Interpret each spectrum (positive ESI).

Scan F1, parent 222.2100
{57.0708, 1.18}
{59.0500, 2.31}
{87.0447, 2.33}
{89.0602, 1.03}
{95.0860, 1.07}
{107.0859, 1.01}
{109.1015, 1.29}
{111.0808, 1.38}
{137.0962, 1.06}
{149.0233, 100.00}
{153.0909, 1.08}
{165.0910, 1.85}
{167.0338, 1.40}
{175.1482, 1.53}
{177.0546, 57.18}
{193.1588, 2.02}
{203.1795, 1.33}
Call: No annotation. Elutes at 1898 s.

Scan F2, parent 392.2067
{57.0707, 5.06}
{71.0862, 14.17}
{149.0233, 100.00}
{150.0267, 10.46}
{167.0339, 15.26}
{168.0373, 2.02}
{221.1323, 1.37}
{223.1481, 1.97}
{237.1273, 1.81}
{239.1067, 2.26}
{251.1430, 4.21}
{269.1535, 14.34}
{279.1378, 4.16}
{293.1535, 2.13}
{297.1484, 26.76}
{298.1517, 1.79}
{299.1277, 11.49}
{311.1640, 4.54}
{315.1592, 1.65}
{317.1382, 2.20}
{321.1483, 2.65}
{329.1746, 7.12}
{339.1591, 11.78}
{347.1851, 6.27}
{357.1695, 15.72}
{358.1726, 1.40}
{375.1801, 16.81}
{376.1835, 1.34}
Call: Assigned ions: 375.1801 C21H27O6+, 357.1695 C21H25O5+, 297.1484 C19H21O3+, 149.0233 C8H5O3+. Likely formula C21H26O6 ([M+NH4]+, ion C21H30NO6+). Estimated probability 0.93. Elutes at 1899 s.

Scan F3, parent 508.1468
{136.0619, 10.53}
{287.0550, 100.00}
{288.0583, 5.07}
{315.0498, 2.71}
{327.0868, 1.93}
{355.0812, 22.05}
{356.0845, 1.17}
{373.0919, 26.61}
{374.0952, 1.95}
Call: No confident match or formula. Elutes at 1912 s.

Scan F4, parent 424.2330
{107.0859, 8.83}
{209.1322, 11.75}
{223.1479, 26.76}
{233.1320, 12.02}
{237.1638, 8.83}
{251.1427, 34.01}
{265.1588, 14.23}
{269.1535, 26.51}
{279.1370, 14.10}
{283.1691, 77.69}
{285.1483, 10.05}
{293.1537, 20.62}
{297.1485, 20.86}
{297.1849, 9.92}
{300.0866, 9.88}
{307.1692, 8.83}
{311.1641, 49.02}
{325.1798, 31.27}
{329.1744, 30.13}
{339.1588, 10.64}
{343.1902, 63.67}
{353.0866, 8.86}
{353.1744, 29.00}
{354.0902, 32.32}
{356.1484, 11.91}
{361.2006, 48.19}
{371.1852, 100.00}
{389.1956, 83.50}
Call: Likely formula C22H30O7 ([M+NH4]+, ion C22H34NO7+). Estimated probability 0.98. Elutes at 1918 s.
Possible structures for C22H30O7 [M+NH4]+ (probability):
C=C1CC23CC1(O)CCC2C1(C=O)CC(O)CC(C)(C(=O)OC)C1C3C(=O)OC 0.18
C=C1C(O)C23CC1(O)CCC2C1(C=O)CCCC(C)(C(=O)OC)C1C3C(=O)OC 0.05
C=C1CC23CC1(O)C(O)CC2C1(C=O)CCCC(C)(C(=O)OC)C1C3C(=O)OC 0.05
C=C1CC23CC1(O)CCC2C1(C=O)CCC(O)C(C)(C(=O)OC)C1C3C(=O)OC 0.04
other 0.68

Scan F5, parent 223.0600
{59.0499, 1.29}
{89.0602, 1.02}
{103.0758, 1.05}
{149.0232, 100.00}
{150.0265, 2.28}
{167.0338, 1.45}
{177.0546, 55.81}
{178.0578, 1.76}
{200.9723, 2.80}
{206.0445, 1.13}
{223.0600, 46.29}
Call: Likely formula C11H10O5 ([M+H]+, ion C11H11O5+). Estimated probability 0.90. Elutes at 1918 s.
Possible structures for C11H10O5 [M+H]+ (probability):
ethyl 2-(1,3-benzodioxol-5-yl)-2-oxoacetate, CCOC(=O)C(=O)c1ccc2c(c1)OCO2 0.05
2-(2-oxopropoxycarbonyl)benzoic acid, CC(=O)COC(=O)c1ccccc1C(=O)O 0.04
2-(oxiran-2-ylmethoxycarbonyl)benzoic acid, O=C(O)c1ccccc1C(=O)OCC1CO1 0.03
other 0.88

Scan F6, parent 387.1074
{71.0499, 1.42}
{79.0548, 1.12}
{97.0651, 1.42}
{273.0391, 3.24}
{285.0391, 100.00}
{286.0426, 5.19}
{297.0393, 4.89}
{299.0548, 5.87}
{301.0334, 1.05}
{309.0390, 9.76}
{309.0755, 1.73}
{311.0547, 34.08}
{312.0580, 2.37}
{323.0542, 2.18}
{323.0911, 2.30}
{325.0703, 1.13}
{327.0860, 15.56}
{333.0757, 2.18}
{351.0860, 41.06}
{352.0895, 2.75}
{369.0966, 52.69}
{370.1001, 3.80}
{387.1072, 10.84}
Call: Peaks explained: 369.0966 C20H17O7+, 351.0860 C20H15O6+, 285.0391 C15H9O6+. Likely formula C20H18O8 ([M+H]+, ion C20H19O8+). Class: Anthracenes. Estimated probability 0.99. Elutes at 1927 s.
Possible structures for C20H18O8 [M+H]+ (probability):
versicolorone, CC(=O)CCC(CO)c1c(O)cc2c(c1O)C(=O)c1c(O)cc(O)cc1C2=O 0.19
CC1(O)CCC(c2c(O)cc3c(c2O)C(=O)c2c(O)cc(O)cc2C3=O)CO1 0.08
CC(=O)CCCC(O)c1c(O)cc2c(c1O)C(=O)c1c(O)cc(O)cc1C2=O 0.07
other 0.66

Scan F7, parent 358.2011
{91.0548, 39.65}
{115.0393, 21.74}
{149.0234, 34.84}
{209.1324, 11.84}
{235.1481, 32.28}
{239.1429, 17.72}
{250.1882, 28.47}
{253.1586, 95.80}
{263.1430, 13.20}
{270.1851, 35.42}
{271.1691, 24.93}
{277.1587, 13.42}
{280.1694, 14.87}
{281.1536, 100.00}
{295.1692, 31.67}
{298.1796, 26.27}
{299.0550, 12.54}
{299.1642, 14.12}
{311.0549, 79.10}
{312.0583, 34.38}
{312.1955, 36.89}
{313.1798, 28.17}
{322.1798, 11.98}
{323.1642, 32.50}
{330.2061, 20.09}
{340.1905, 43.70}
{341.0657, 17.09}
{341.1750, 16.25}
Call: The ion is C21H28NO4+. Estimated probability 0.99. Elutes at 1932 s.

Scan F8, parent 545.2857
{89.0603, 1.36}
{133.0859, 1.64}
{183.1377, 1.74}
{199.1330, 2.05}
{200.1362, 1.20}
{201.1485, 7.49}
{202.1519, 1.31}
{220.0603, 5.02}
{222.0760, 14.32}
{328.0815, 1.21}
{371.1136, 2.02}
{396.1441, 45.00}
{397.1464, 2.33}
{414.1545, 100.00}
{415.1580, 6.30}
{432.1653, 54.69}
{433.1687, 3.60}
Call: Not annotated. Elutes at 1933 s.

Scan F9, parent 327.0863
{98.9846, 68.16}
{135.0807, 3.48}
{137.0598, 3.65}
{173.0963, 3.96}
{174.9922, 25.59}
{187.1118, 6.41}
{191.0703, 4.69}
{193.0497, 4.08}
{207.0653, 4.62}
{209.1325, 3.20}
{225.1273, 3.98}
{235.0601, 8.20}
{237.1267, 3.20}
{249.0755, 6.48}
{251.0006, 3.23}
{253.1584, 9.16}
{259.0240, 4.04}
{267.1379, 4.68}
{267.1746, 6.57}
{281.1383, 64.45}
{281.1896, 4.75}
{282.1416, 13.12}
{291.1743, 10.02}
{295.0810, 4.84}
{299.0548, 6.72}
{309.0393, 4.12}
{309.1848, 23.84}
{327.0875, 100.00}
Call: Unassigned. Elutes at 1936 s.

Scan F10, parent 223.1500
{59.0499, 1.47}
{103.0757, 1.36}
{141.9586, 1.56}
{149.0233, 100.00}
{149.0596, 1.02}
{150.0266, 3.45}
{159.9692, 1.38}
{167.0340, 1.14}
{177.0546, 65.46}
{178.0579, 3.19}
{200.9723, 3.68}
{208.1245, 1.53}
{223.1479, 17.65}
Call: Unknown. Elutes at 1939 s.

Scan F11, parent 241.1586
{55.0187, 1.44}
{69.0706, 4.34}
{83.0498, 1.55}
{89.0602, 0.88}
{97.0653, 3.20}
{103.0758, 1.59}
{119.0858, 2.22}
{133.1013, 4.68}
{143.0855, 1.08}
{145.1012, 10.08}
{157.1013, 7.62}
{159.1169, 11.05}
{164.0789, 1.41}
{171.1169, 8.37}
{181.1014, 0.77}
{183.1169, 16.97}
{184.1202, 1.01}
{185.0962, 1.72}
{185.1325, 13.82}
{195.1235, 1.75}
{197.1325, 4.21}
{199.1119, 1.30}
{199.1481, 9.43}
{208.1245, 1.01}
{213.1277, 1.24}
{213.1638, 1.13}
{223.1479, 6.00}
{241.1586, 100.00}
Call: The ion is C17H21O+. Estimated probability 0.99. Elutes at 1940 s.

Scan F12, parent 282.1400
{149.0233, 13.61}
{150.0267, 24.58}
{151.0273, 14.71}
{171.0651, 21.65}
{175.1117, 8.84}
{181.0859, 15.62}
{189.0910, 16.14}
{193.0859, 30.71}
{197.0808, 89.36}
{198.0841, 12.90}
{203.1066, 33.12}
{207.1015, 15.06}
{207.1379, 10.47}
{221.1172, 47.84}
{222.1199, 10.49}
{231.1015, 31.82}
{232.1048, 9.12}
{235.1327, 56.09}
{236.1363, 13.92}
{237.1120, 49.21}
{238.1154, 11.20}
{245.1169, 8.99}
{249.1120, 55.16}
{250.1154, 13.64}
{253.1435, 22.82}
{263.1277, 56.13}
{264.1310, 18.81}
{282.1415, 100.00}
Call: Unassigned. Elutes at 1942 s.

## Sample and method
Organism: Aspergillus nidulans
Mass spectrometer: Q Exactive
Preparation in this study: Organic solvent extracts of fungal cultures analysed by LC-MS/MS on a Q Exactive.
Extract: organic solvent extract
Genotype: wild type
Strain: FGSC A4
Dataset: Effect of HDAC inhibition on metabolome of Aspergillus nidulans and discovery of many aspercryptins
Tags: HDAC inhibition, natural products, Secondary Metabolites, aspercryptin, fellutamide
